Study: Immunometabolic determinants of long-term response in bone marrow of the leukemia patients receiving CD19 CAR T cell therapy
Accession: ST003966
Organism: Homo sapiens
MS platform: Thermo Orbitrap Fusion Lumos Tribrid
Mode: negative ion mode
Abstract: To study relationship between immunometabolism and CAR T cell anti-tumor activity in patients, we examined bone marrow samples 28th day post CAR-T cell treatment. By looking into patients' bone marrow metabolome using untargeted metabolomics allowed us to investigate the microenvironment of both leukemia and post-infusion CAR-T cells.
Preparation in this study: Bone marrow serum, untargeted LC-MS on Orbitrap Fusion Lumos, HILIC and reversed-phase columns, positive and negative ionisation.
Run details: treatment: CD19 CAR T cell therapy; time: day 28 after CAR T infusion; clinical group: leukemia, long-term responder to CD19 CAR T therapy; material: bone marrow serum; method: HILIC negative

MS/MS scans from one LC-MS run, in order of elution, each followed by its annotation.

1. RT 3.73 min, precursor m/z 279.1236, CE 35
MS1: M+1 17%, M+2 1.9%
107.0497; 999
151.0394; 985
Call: Ion C15H19O5-, likely [M-H]- of C15H20O5; structure open. Likely class: Benzene and substituted derivatives. Estimated probability 1.00.
Ranked candidates for C15H20O5 [M-H]-: 3-(4-carboxy-4-methylpentoxy)-4-methylbenzoic acid, Cc1ccc(C(=O)O)cc1OCCCC(C)(C)C(=O)O, p=0.12; something else, p=0.88
Peaks: 107.0497 C7H7O- loss of C8H12O4; 151.0394 C8H7O3- loss of C7H12O2

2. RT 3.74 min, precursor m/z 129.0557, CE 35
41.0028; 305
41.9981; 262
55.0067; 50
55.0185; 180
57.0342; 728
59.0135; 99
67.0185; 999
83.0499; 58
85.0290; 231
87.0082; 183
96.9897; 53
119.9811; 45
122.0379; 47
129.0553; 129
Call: The ion is C6H9O3-. Estimated probability 1.00.
Peaks: 41.0028 C2HO- loss of C4H8O2; 55.0185 C3H3O- loss of C3H6O2; 57.0342 C3H5O- loss of C3H4O2; 59.0135 C2H3O2- loss of C4H6O; 67.0185 C4H3O- loss of C2H6O2; 83.0499 C5H7O- loss of CH2O2; 85.0290 C4H5O2- loss of C2H4O; 87.0082 C3H3O3- loss of C3H6; 129.0553 precursor

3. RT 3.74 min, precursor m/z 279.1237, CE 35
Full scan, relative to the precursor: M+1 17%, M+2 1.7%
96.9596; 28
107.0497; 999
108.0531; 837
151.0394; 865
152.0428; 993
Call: Ion C15H19O5-, likely [M-H]- of C15H20O5; structure open. Likely class: Benzene and substituted derivatives. Estimated probability 0.96.
Ranked candidates for C15H20O5 [M-H]-: 3-(4-carboxy-4-methylpentoxy)-4-methylbenzoic acid, Cc1ccc(C(=O)O)cc1OCCCC(C)(C)C(=O)O, p=0.20; something else, p=0.80
Peaks: 107.0497 C7H7O- loss of C8H12O4; 151.0394 C8H7O3- loss of C7H12O2

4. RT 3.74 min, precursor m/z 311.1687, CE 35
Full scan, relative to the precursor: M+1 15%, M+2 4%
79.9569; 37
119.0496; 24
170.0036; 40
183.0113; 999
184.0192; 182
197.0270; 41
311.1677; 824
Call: Ion C17H27O3S-, likely [M-H]- of C17H28O3S; structure open. Likely class: Benzene and substituted derivatives. Estimated probability 0.99.
Ranked candidates for C17H28O3S [M-H]-: 4-undecan-3-ylbenzenesulfonic acid, CCCCCCCCC(CC)c1ccc(S(=O)(=O)O)cc1, p=0.13; 4-undecan-6-ylbenzenesulfonic acid, CCCCCC(CCCCC)c1ccc(S(=O)(=O)O)cc1, p=0.11; C11-LAS, CCCCCCC(CCCC)c1ccc(S(=O)(=O)O)cc1, p=0.07; 4-undecan-2-ylbenzenesulfonic acid, CCCCCCCCCC(C)c1ccc(S(=O)(=O)O)cc1, p=0.07; something else, p=0.62
Peaks: 183.0113 C8H7O3S- loss of C9H20; 184.0192 C8H8O3S-•; 197.0270 C9H9O3S- loss of C8H18; 311.1677 precursor

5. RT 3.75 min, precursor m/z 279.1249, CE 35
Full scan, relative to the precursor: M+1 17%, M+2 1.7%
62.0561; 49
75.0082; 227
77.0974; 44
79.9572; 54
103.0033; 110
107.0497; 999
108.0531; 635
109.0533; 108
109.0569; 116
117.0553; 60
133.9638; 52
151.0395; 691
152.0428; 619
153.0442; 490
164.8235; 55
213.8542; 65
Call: Ion C15H19O5-, likely [M-H]- of C15H20O5; structure open. Estimated probability 0.92.
Ranked candidates for C15H20O5 [M-H]-: 3-(4-carboxy-4-methylpentoxy)-4-methylbenzoic acid, Cc1ccc(C(=O)O)cc1OCCCC(C)(C)C(=O)O, p=0.19; something else, p=0.81
Peaks: 75.0082 C2H3O3-; 103.0033 C3H3O4- loss of C12H16O; 107.0497 C7H7O- loss of C8H12O4; 117.0553 C5H9O3- loss of C10H10O2; 151.0395 C8H7O3- loss of C7H12O2

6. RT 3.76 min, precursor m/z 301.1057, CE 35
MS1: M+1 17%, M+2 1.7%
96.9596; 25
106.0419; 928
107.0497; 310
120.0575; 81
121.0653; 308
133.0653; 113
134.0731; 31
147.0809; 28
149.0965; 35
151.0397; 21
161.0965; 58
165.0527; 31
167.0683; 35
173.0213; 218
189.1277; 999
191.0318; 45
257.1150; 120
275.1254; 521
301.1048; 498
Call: Ion C15H18NaO5-, likely [M+Na-2H]- of C15H20O5; structure open. Likely class: Benzene and substituted derivatives. This ion alone may not settle the call. Estimated probability 0.92.
Peaks: 106.0419 C7H6O-•; 107.0497 C7H7O- loss of C8H11NaO4; 121.0653 C8H9O- loss of C7H9NaO4; 133.0653 C9H9O- loss of C6H9NaO4; 161.0965 C11H13O- loss of C4H5NaO4; 173.0213 C8H6NaO3- loss of C7H12O2; 189.1277 C13H17O- loss of C2HNaO4; 191.0318 C8H8NaO4- loss of C7H10O; 257.1150 C14H18NaO3- loss of CO2; 301.1048 precursor

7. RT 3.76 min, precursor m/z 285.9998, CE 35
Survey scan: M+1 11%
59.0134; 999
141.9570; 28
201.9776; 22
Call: Unassigned.

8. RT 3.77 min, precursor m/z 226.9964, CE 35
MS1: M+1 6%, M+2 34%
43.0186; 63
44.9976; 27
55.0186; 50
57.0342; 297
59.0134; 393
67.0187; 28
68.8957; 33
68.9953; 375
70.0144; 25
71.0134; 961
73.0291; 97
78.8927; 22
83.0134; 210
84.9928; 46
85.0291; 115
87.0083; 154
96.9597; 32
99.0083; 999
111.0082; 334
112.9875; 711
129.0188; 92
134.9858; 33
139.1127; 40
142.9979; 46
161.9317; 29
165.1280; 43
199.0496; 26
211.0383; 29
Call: Ion C6H8ClO7-, likely [M+Cl]- of C6H8O7; structure open. This ion alone may not settle the call. Estimated probability 0.93.
Peaks: 43.0186 C2H3O- loss of C4H5ClO6; 55.0186 C3H3O- loss of C3H5ClO6; 57.0342 C3H5O- loss of C3H3ClO6; 59.0134 C2H3O2- loss of C4H5ClO5; 71.0134 C3H3O2- loss of C3H5ClO5; 73.0291 C3H5O2- loss of C3H3ClO5; 83.0134 C4H3O2- loss of C2H5ClO5; 84.9928 C3HO3- loss of C3H7ClO4; 85.0291 C4H5O2- loss of C2H3ClO5; 87.0083 C3H3O3- loss of C3H5ClO4; 99.0083 C4H3O3- loss of C2H5ClO4; 111.0082 C5H3O3- loss of CH5ClO4; 112.9875 C4HO4- loss of C2H7ClO3; 129.0188 C5H5O4- loss of CH3ClO3; 142.9979 C5H3O5- loss of CH5ClO2

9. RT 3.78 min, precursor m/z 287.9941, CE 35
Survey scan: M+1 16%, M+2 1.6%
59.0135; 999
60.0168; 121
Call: No confident match or formula.

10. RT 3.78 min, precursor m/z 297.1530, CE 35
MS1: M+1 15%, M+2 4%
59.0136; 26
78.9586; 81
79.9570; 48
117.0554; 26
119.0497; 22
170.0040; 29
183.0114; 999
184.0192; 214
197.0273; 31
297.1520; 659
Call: Ion C16H25O3S-, likely [M-H]- of C16H26O3S; structure open. Likely class: Benzene and substituted derivatives. Estimated probability 0.98.
Ranked candidates for C16H26O3S [M-H]-: 4-decan-3-ylbenzenesulfonic acid, CCCCCCCC(CC)c1ccc(S(=O)(=O)O)cc1, p=0.12; 4-decan-2-ylbenzenesulfonic acid, CCCCCCCCC(C)c1ccc(S(=O)(=O)O)cc1, p=0.07; 4-decylbenzenesulfonic acid, CCCCCCCCCCc1ccc(S(=O)(=O)O)cc1, p=0.05; 4-decan-5-ylbenzenesulfonic acid, CCCCCC(CCCC)c1ccc(S(=O)(=O)O)cc1, p=0.04; C10-LAS, CCCCCCC(CCC)c1ccc(S(=O)(=O)O)cc1, p=0.04; something else, p=0.68
Peaks: 183.0114 C8H7O3S- loss of C8H18; 184.0192 C8H8O3S-•; 297.1520 precursor

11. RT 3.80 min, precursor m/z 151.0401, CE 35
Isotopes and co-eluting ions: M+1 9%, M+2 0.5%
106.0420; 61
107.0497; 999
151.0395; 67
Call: Ion C8H7O3-, likely [M-H]- of C8H8O3; structure open. Estimated probability 0.99.
Ranked candidates for C8H8O3 [M-H]-: 4-hydroxyphenylacetic acid, O=C(O)Cc1ccc(O)cc1, p=0.19; Mandelic acid, O=C(O)C(O)c1ccccc1, p=0.03; something else, p=0.78
Peaks: 107.0497 C7H7O- loss of CO2; 151.0395 precursor

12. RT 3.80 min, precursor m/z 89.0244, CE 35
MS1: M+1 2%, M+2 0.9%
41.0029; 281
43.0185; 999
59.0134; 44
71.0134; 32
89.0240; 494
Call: The ion is C3H5O3-. Estimated probability 1.00.
Peaks: 41.0029 C2HO- loss of CH4O2; 43.0185 C2H3O- loss of CH2O2; 59.0134 C2H3O2- loss of CH2O; 89.0240 precursor

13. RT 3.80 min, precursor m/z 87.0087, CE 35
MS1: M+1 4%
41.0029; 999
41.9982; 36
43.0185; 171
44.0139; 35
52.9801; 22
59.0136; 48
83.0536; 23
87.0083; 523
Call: The ion is C3H3O3-. Estimated probability 1.00.
Peaks: 41.0029 C2HO- loss of CH2O2; 43.0185 C2H3O- loss of CO2; 59.0136 C2H3O2- loss of CO; 87.0083 precursor

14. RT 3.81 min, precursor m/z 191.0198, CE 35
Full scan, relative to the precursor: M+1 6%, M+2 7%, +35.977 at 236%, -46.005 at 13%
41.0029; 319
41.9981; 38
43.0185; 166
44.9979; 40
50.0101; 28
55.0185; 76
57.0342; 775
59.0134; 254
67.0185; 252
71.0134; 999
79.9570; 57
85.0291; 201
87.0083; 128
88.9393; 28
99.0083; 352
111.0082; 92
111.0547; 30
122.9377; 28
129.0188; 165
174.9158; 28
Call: The ion is C6H7O7-. Estimated probability 1.00.
Peaks: 41.0029 C2HO- loss of C4H6O6; 43.0185 C2H3O- loss of C4H4O6; 44.9979 CHO2- loss of C5H6O5; 55.0185 C3H3O- loss of C3H4O6; 57.0342 C3H5O- loss of C3H2O6; 59.0134 C2H3O2- loss of C4H4O5; 67.0185 C4H3O- loss of C2H4O6; 71.0134 C3H3O2- loss of C3H4O5; 85.0291 C4H5O2- loss of C2H2O5; 87.0083 C3H3O3- loss of C3H4O4; 99.0083 C4H3O3- loss of C2H4O4; 111.0082 C5H3O3- loss of CH4O4; 129.0188 C5H5O4- loss of CH2O3

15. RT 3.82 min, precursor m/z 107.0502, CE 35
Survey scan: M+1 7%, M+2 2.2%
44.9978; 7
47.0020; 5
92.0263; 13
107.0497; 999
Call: The ion is C7H7O-. Estimated probability 1.00.
Peaks: 92.0263 C6H4O-•; 107.0497 precursor

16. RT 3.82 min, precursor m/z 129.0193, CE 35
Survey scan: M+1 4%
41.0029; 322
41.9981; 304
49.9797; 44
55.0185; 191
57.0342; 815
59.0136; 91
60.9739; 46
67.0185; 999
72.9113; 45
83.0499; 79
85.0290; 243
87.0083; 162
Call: The ion is C5H5O4-. Estimated probability 1.00.
Peaks: 41.0029 C2HO- loss of C3H4O3; 55.0185 C3H3O- loss of C2H2O3; 57.0342 C3H5O- loss of C2O3; 59.0136 C2H3O2- loss of C3H2O2; 67.0185 C4H3O- loss of CH2O3; 85.0290 C4H5O2- loss of CO2; 87.0083 C3H3O3- loss of C2H2O

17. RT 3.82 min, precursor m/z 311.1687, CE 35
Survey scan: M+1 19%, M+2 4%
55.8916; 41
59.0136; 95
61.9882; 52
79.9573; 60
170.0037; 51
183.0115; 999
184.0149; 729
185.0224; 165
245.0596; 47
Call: Ion C17H27O3S-, likely [M-H]- of C17H28O3S; structure open. Likely class: Benzene and substituted derivatives. Estimated probability 0.97.
Ranked candidates for C17H28O3S [M-H]-: 4-undecan-3-ylbenzenesulfonic acid, CCCCCCCCC(CC)c1ccc(S(=O)(=O)O)cc1, p=0.08; 4-undecylbenzenesulfonic acid, CCCCCCCCCCCc1ccc(S(=O)(=O)O)cc1, p=0.06; C11-LAS, CCCCCCC(CCCC)c1ccc(S(=O)(=O)O)cc1, p=0.04; 4-undecan-2-ylbenzenesulfonic acid, CCCCCCCCCC(C)c1ccc(S(=O)(=O)O)cc1, p=0.04; 4-undecan-4-ylbenzenesulfonic acid, CCCCCCCC(CCC)c1ccc(S(=O)(=O)O)cc1 (in silico), p=0.03; something else, p=0.75
Peaks: 59.0136 C2H3O2-; 183.0115 C8H7O3S- loss of C9H20

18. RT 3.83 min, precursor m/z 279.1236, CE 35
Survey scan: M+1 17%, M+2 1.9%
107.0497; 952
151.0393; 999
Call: Ion C15H19O5-, likely [M-H]- of C15H20O5; structure open. Likely class: Benzene and substituted derivatives. Estimated probability 0.99.
Ranked candidates for C15H20O5 [M-H]-: 3-(4-carboxy-4-methylpentoxy)-4-methylbenzoic acid, Cc1ccc(C(=O)O)cc1OCCCC(C)(C)C(=O)O, p=0.28; something else, p=0.72
Peaks: 107.0497 C7H7O- loss of C8H12O4; 151.0393 C8H7O3- loss of C7H12O2

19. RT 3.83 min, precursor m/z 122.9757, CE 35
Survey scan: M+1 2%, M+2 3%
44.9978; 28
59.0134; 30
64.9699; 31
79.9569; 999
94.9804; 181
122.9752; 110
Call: Ion C2H3O4S-, likely [M-H]- of C2H4O4S; structure open. Likely class: Organic sulfonic acids and derivatives. Estimated probability 1.00.
Ranked candidates for C2H4O4S [M-H]-: Sulfoacetaldehyde, O=CCS(=O)(=O)O, p=0.48; oxirane-2-sulfonic acid, O=S(=O)(O)C1CO1, p=0.04; something else, p=0.48
Peaks: 94.9804 CH3O3S- loss of CO; 122.9752 precursor

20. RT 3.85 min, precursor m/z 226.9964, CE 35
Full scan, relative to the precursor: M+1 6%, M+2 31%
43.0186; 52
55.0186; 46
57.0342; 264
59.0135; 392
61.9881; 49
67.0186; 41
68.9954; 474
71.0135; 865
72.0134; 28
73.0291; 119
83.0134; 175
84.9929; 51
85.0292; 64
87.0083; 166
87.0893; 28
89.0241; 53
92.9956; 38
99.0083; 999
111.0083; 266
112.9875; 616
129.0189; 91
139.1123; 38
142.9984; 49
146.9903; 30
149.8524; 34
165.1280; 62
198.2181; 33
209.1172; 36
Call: Ion C6H8ClO7-, likely [M+Cl]- of C6H8O7; structure open. This ion alone may not settle the call. Estimated probability 0.92.
Peaks: 43.0186 C2H3O- loss of C4H5ClO6; 55.0186 C3H3O- loss of C3H5ClO6; 57.0342 C3H5O- loss of C3H3ClO6; 59.0135 C2H3O2- loss of C4H5ClO5; 67.0186 C4H3O- loss of C2H5ClO6; 71.0135 C3H3O2- loss of C3H5ClO5; 73.0291 C3H5O2- loss of C3H3ClO5; 83.0134 C4H3O2- loss of C2H5ClO5; 84.9929 C3HO3- loss of C3H7ClO4; 85.0292 C4H5O2- loss of C2H3ClO5; 87.0083 C3H3O3- loss of C3H5ClO4; 89.0241 C3H5O3- loss of C3H3ClO4; 99.0083 C4H3O3- loss of C2H5ClO4; 111.0083 C5H3O3- loss of CH5ClO4; 112.9875 C4HO4- loss of C2H7ClO3; 129.0189 C5H5O4- loss of CH3ClO3; 142.9984 C5H3O5- loss of CH5ClO2
